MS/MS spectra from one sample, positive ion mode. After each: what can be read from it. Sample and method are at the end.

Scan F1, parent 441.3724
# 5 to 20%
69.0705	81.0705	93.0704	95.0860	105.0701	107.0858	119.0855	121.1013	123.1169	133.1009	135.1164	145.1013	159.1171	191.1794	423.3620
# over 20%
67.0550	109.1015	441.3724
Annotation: The ion is C30H49O2+. Estimated probability 1.00. CE 27.5.
Fragment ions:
m/z 67.0550 C5H7+
m/z 69.0705 C5H9+
m/z 81.0705 C6H9+
m/z 93.0704 C7H9+
m/z 95.0860 C7H11+
m/z 105.0701 C8H9+
m/z 107.0858 C8H11+
m/z 109.1015 C8H13+
m/z 119.0855 C9H11+
m/z 121.1013 C9H13+
m/z 123.1169 C9H15+
m/z 133.1009 C10H13+
m/z 135.1164 C10H15+
m/z 145.1013 C11H13+
m/z 159.1171 C12H15+
m/z 191.1794 C14H23+
m/z 423.3620 C30H47O+ (H2O lost)
m/z 441.3724 precursor

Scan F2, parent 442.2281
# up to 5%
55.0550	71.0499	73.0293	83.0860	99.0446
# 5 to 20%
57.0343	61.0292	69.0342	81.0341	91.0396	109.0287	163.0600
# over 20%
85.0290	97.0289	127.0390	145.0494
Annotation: Likely formula C18H32O11 ([M+NH4]+, ion C18H36NO11+). Estimated probability 0.98. CE 27.5.
Fragment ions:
m/z 57.0343 C3H5O+
m/z 61.0292 C2H5O2+
m/z 69.0342 C4H5O+
m/z 71.0499 C4H7O+
m/z 81.0341 C5H5O+
m/z 85.0290 C4H5O2+
m/z 91.0396 C3H7O3+
m/z 97.0289 C5H5O2+
m/z 109.0287 C6H5O2+
m/z 127.0390 C6H7O3+
m/z 145.0494 C6H9O4+
m/z 163.0600 C6H11O5+

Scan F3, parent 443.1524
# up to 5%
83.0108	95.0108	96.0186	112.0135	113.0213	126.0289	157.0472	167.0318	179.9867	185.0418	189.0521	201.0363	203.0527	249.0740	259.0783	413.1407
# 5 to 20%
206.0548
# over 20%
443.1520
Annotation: Likely formula C18H28O11 ([M+Na]+, ion C18H28NaO11+). Estimated probability 0.96. CE 27.5.
Fragment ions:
m/z 83.0108 C2H4NaO2+
m/z 95.0108 C3H4NaO2+
m/z 113.0213 C3H6NaO3+
m/z 157.0472 C5H10NaO4+
m/z 167.0318 C6H8NaO4+
m/z 185.0418 C6H10NaO5+
m/z 189.0521 C9H10NaO3+
m/z 201.0363 C6H10NaO6+
m/z 203.0527 C6H12NaO6+
m/z 206.0548 C9H11NaO4+•
m/z 249.0740 C11H14NaO5+
m/z 259.0783 C9H16NaO7+
m/z 413.1407 C17H26NaO10+ (CH2O lost)
m/z 443.1520 precursor

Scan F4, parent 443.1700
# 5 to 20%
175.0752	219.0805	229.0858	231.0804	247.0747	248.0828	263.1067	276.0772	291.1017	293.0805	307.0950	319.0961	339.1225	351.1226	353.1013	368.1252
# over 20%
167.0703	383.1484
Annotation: The ion is C24H27O8+. Estimated probability 0.93. CE 27.5.
Fragment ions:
m/z 167.0703 C9H11O3+
m/z 175.0752 C11H11O2+
m/z 219.0805 C16H11O+
m/z 229.0858 C14H13O3+
m/z 231.0804 C17H11O+
m/z 247.0747 C17H11O2+
m/z 263.1067 C18H15O2+
m/z 291.1017 C19H15O3+
m/z 293.0805 C18H13O4+
m/z 339.1225 C20H19O5+
m/z 351.1226 C21H19O5+ (C3H8O3 lost)
m/z 353.1013 C20H17O6+ (C4H10O2 lost)
m/z 368.1252 C21H20O6+•
m/z 383.1484 C22H23O6+ (C2H4O2 lost)

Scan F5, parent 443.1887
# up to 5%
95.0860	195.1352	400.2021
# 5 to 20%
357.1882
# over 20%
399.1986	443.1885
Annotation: Likely formula C19H32O10 ([M+Na]+, ion C19H32NaO10+). Estimated probability 0.94. CE 27.5.
Fragment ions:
m/z 195.1352 C10H20NaO2+
m/z 357.1882 C16H30NaO7+ (C3H2O3 lost)
m/z 399.1986 C18H32NaO8+ (CO2 lost)
m/z 443.1885 precursor

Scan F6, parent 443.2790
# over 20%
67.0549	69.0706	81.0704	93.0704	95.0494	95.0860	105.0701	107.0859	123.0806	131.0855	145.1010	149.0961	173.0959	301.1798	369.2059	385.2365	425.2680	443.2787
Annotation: The ion is C27H39O5+. Estimated probability 1.00. CE 27.5.
Fragment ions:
m/z 67.0549 C5H7+
m/z 69.0706 C5H9+
m/z 81.0704 C6H9+
m/z 93.0704 C7H9+
m/z 95.0494 C6H7O+
m/z 95.0860 C7H11+
m/z 105.0701 C8H9+
m/z 107.0859 C8H11+
m/z 123.0806 C8H11O+
m/z 131.0855 C10H11+
m/z 145.1010 C11H13+
m/z 149.0961 C10H13O+
m/z 173.0959 C12H13O+
m/z 301.1798 C19H25O3+
m/z 369.2059 C23H29O4+ (C4H10O lost)
m/z 385.2365 C24H33O4+ (C3H6O lost)
m/z 425.2680 C27H37O4+ (H2O lost)
m/z 443.2787 precursor

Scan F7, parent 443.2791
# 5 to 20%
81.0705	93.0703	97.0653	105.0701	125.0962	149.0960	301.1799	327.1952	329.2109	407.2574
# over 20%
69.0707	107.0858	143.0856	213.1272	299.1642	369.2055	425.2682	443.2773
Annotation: The ion is C27H39O5+. Estimated probability 1.00. CE 27.5.
Fragment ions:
m/z 69.0707 C5H9+
m/z 81.0705 C6H9+
m/z 93.0703 C7H9+
m/z 97.0653 C6H9O+
m/z 105.0701 C8H9+
m/z 107.0858 C8H11+
m/z 125.0962 C8H13O+
m/z 143.0856 C11H11+
m/z 149.0960 C10H13O+
m/z 213.1272 C15H17O+
m/z 299.1642 C19H23O3+
m/z 301.1799 C19H25O3+
m/z 327.1952 C21H27O3+
m/z 329.2109 C21H29O3+
m/z 369.2055 C23H29O4+ (C4H10O lost)
m/z 407.2574 C27H35O3+ (2 H2O lost)
m/z 425.2682 C27H37O4+ (H2O lost)
m/z 443.2773 precursor

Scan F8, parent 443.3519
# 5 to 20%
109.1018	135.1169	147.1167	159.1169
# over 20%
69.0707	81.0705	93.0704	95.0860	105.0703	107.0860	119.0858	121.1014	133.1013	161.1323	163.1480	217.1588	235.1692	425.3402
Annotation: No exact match. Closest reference: Protopanaxatriol, CC(C)=CCCC(C)(O)C1CCC2(C)C1C(O)CC1C3(C)CCC(O)C(C)(C)C3C(O)CC12C ([M+H-2H2O]+ 441.3727), shifted by +1.9793 (+O -CH2). Ion formula C29H47O3+. Treat the relationship as a lead only. CE 27.5.
Fragment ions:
m/z 69.0707 C5H9+
m/z 81.0705 C6H9+
m/z 93.0704 C7H9+
m/z 95.0860 C7H11+
m/z 105.0703 C8H9+
m/z 107.0860 C8H11+
m/z 109.1018 C8H13+
m/z 119.0858 C9H11+
m/z 121.1014 C9H13+
m/z 133.1013 C10H13+
m/z 135.1169 C10H15+
m/z 147.1167 C11H15+
m/z 159.1169 C12H15+
m/z 161.1323 C12H17+
m/z 163.1480 C12H19+
m/z 217.1588 C15H21O+
m/z 425.3402 C29H45O2+ (H2O lost)

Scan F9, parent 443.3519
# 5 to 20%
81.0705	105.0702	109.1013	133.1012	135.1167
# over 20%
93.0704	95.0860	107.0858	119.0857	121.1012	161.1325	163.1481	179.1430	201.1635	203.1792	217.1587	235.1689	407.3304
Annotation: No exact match. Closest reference: Protopanaxatriol, CC(C)=CCCC(C)(O)C1CCC2(C)C1C(O)CC1C3(C)CCC(O)C(C)(C)C3C(O)CC12C ([M+H-2H2O]+ 441.3727), shifted by +1.9793 (+O -CH2). That gives C29H47O3+. The scaffold is a hypothesis. CE 27.5.
Fragment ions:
m/z 81.0705 C6H9+
m/z 93.0704 C7H9+
m/z 95.0860 C7H11+
m/z 105.0702 C8H9+
m/z 107.0858 C8H11+
m/z 109.1013 C8H13+
m/z 119.0857 C9H11+
m/z 121.1012 C9H13+
m/z 133.1012 C10H13+
m/z 135.1167 C10H15+
m/z 161.1325 C12H17+
m/z 163.1481 C12H19+
m/z 179.1430 C12H19O+
m/z 201.1635 C15H21+
m/z 203.1792 C15H23+
m/z 217.1587 C15H21O+
m/z 407.3304 C29H43O+ (2 H2O lost)

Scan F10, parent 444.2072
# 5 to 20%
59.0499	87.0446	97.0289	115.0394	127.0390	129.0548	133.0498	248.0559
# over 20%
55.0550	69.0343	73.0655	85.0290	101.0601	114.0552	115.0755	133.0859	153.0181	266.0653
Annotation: The ion is C17H34NO12+. Likely class: Fatty Acyls. Estimated probability 1.00. CE 27.5.
Fragment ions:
m/z 55.0550 C4H7+
m/z 59.0499 C3H7O+
m/z 69.0343 C4H5O+
m/z 73.0655 C4H9O+
m/z 85.0290 C4H5O2+
m/z 87.0446 C4H7O2+
m/z 97.0289 C5H5O2+
m/z 101.0601 C5H9O2+
m/z 115.0394 C5H7O3+
m/z 115.0755 C6H11O2+
m/z 127.0390 C6H7O3+
m/z 129.0548 C6H9O3+
m/z 133.0498 C5H9O4+
m/z 133.0859 C6H13O3+
m/z 153.0181 C7H5O4+

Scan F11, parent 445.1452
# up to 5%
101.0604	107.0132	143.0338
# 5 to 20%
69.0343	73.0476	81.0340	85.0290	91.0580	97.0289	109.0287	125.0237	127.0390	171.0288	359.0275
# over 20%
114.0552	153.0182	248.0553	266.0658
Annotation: Likely formula C18H21NO11 ([M+NH4]+, ion C18H25N2O11+). Estimated probability 0.97. CE 27.5.
Fragment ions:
m/z 69.0343 C4H5O+
m/z 81.0340 C5H5O+
m/z 85.0290 C4H5O2+
m/z 97.0289 C5H5O2+
m/z 101.0604 C5H9O2+
m/z 109.0287 C6H5O2+
m/z 114.0552 C5H8NO2+
m/z 125.0237 C6H5O3+
m/z 127.0390 C6H7O3+
m/z 143.0338 C6H7O4+
m/z 153.0182 C7H5O4+
m/z 171.0288 C7H7O5+
m/z 248.0553 C12H10NO5+
m/z 266.0658 C12H12NO6+
Possible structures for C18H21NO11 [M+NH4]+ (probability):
Rhodiocyanoside B, N#CC(=CCOC1OC(CO)C(O)C(O)C1O)COC(=O)c1cc(O)c(O)c(O)c1 (0.10)
none of these (0.90)

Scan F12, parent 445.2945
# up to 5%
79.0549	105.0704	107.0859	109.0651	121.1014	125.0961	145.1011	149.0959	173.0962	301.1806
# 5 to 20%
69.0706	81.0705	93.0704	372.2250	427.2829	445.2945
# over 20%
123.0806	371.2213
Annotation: The ion is C27H41O5+. Estimated probability 1.00. CE 27.5.
Fragment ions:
m/z 69.0706 C5H9+
m/z 81.0705 C6H9+
m/z 93.0704 C7H9+
m/z 105.0704 C8H9+
m/z 107.0859 C8H11+
m/z 109.0651 C7H9O+
m/z 121.1014 C9H13+
m/z 123.0806 C8H11O+
m/z 145.1011 C11H13+
m/z 149.0959 C10H13O+
m/z 371.2213 C23H31O4+ (C4H10O lost)
m/z 445.2945 precursor

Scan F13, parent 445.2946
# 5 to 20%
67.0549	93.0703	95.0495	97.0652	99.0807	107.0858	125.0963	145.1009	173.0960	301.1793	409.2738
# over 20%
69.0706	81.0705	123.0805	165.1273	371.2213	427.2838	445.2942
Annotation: The ion is C27H41O5+. Estimated probability 1.00. CE 27.5.
Fragment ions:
m/z 67.0549 C5H7+
m/z 69.0706 C5H9+
m/z 81.0705 C6H9+
m/z 93.0703 C7H9+
m/z 95.0495 C6H7O+
m/z 97.0652 C6H9O+
m/z 99.0807 C6H11O+
m/z 107.0858 C8H11+
m/z 123.0805 C8H11O+
m/z 125.0963 C8H13O+
m/z 145.1009 C11H13+
m/z 165.1273 C11H17O+
m/z 173.0960 C12H13O+
m/z 301.1793 C19H25O3+
m/z 371.2213 C23H31O4+ (C4H10O lost)
m/z 409.2738 C27H37O3+ (2 H2O lost)
m/z 427.2838 C27H39O4+ (H2O lost)
m/z 445.2942 precursor

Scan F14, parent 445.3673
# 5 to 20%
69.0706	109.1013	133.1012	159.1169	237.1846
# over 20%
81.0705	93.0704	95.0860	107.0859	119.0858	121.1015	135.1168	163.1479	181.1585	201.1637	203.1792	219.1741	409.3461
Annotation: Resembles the [M+H]+ spectrum of Allobetulin (CC1(C)CCC23CCC4(C)C(CCC5C6(C)CCC(O)C(C)(C)C6CCC54C)C2C1OC3, m/z 443.3884); the precursor differs by +O -CH2. So [M+H]+ of C29H48O3. Treat the relationship as a lead only. CE 27.5.
Fragment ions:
m/z 69.0706 C5H9+
m/z 81.0705 C6H9+
m/z 93.0704 C7H9+
m/z 95.0860 C7H11+
m/z 107.0859 C8H11+
m/z 109.1013 C8H13+
m/z 119.0858 C9H11+
m/z 121.1015 C9H13+
m/z 133.1012 C10H13+
m/z 135.1168 C10H15+
m/z 159.1169 C12H15+
m/z 163.1479 C12H19+
m/z 201.1637 C15H21+
m/z 203.1792 C15H23+
m/z 219.1741 C15H23O+
m/z 237.1846 C15H25O2+
m/z 409.3461 C29H45O+ (2 H2O lost)

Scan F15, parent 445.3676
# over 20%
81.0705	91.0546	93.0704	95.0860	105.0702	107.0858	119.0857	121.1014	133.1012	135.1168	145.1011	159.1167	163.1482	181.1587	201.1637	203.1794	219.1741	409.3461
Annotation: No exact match. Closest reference: Allobetulin, CC1(C)CCC23CCC4(C)C(CCC5C6(C)CCC(O)C(C)(C)C6CCC54C)C2C1OC3 ([M+H]+ 443.3884), shifted by +1.9793 (+O -CH2). Likely C29H48O3, observed as [M+H]+. Treat the relationship as a lead only. CE 27.5.
Fragment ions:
m/z 81.0705 C6H9+
m/z 91.0546 C7H7+
m/z 93.0704 C7H9+
m/z 95.0860 C7H11+
m/z 105.0702 C8H9+
m/z 107.0858 C8H11+
m/z 119.0857 C9H11+
m/z 121.1014 C9H13+
m/z 133.1012 C10H13+
m/z 135.1168 C10H15+
m/z 145.1011 C11H13+
m/z 159.1167 C12H15+
m/z 163.1482 C12H19+
m/z 201.1637 C15H21+
m/z 203.1794 C15H23+
m/z 219.1741 C15H23O+
m/z 409.3461 C29H45O+ (2 H2O lost)

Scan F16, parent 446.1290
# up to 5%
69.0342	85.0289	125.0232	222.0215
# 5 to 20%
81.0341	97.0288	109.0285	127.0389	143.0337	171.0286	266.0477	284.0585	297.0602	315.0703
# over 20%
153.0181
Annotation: Likely formula C18H20O12 ([M+NH4]+, ion C18H24NO12+). Estimated probability 0.98. CE 27.5.
Fragment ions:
m/z 69.0342 C4H5O+
m/z 81.0341 C5H5O+
m/z 85.0289 C4H5O2+
m/z 97.0288 C5H5O2+
m/z 109.0285 C6H5O2+
m/z 127.0389 C6H7O3+
m/z 143.0337 C6H7O4+
m/z 153.0181 C7H5O4+
m/z 171.0286 C7H7O5+
m/z 297.0602 C13H13O8+
m/z 315.0703 C13H15O9+
Possible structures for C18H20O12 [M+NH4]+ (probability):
O=C1OCC=C1COC1OC(COC(=O)c2cc(O)c(O)c(O)c2)C(O)C(O)C1O (in silico) (0.10)
none of these (0.90)

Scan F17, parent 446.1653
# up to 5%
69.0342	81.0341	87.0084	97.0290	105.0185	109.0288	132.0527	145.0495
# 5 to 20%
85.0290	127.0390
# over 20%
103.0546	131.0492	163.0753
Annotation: Likely formula C19H24O11 ([M+NH4]+, ion C19H28NO11+). Estimated probability 0.99. CE 27.5.
Fragment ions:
m/z 85.0290 C4H5O2+
m/z 97.0290 C5H5O2+
m/z 103.0546 C8H7+
m/z 127.0390 C6H7O3+
m/z 131.0492 C9H7O+
m/z 163.0753 C10H11O2+
Possible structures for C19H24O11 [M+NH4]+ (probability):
COc1cc(C=CCO)ccc1OC1OC(COC(=O)CC(=O)O)C(O)C(O)C1O (in silico) (0.16)
COc1cc(C=CCOC2OC(COC(=O)CC(=O)O)C(O)C(O)C2O)ccc1O (in silico) (0.03)
none of these (0.81)

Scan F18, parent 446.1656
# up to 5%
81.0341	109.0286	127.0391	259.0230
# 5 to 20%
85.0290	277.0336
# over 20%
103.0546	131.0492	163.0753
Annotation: Likely formula C19H24O11 ([M+NH4]+, ion C19H28NO11+). Estimated probability 0.98. CE 27.5.
Fragment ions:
m/z 81.0341 C5H5O+
m/z 85.0290 C4H5O2+
m/z 103.0546 C8H7+
m/z 131.0492 C9H7O+
m/z 163.0753 C10H11O2+
Possible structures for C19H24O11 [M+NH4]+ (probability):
COc1cc(C=CCO)ccc1OC1OC(COC(=O)CC(=O)O)C(O)C(O)C1O (in silico) (0.16)
COc1cc(C=CCOC2OC(COC(=O)CC(=O)O)C(O)C(O)C2O)ccc1O (in silico) (0.03)
none of these (0.81)

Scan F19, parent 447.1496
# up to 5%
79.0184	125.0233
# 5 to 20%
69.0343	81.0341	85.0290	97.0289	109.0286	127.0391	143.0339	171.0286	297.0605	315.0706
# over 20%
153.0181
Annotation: Likely formula C19H26O12 ([M+H]+, ion C19H27O12+). Estimated probability 0.98. CE 27.5.
Fragment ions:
m/z 69.0343 C4H5O+
m/z 81.0341 C5H5O+
m/z 85.0290 C4H5O2+
m/z 97.0289 C5H5O2+
m/z 109.0286 C6H5O2+
m/z 127.0391 C6H7O3+
m/z 143.0339 C6H7O4+
m/z 153.0181 C7H5O4+
m/z 171.0286 C7H7O5+
m/z 297.0605 C13H13O8+
m/z 315.0706 C13H15O9+

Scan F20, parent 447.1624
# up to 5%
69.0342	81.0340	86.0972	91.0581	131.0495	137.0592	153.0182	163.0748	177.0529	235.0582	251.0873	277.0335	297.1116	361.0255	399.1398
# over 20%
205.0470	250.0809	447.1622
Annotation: Likely formula C21H28O9 ([M+Na]+, ion C21H28NaO9+). Estimated probability 0.94. CE 27.5.
Fragment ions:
m/z 81.0340 C5H5O+
m/z 131.0495 C9H7O+
m/z 153.0182 C7H5O4+
m/z 163.0748 C10H11O2+
m/z 205.0470 C9H10NaO4+
m/z 235.0582 C10H12NaO5+
m/z 250.0809 C11H15NaO5+•
m/z 297.1116 C18H17O4+
m/z 447.1622 precursor
Possible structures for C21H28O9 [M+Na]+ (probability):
COc1cc(C(O)C(CO)Oc2c(OC)cc(CC(O)CO)cc2OC)ccc1O (0.46)
COc1cc(C(O)C(CO)Oc2c(OC)cc(C(C)O)cc2OC)cc(OC)c1O (0.08)
none of these (0.46)

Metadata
Species named by the depositors: Stachyurus yunnanensis
Instrument: Q Exactive
Data set: Reference metabolome of Stachyurus yunnanensis, several tissues, redundant spectra removed
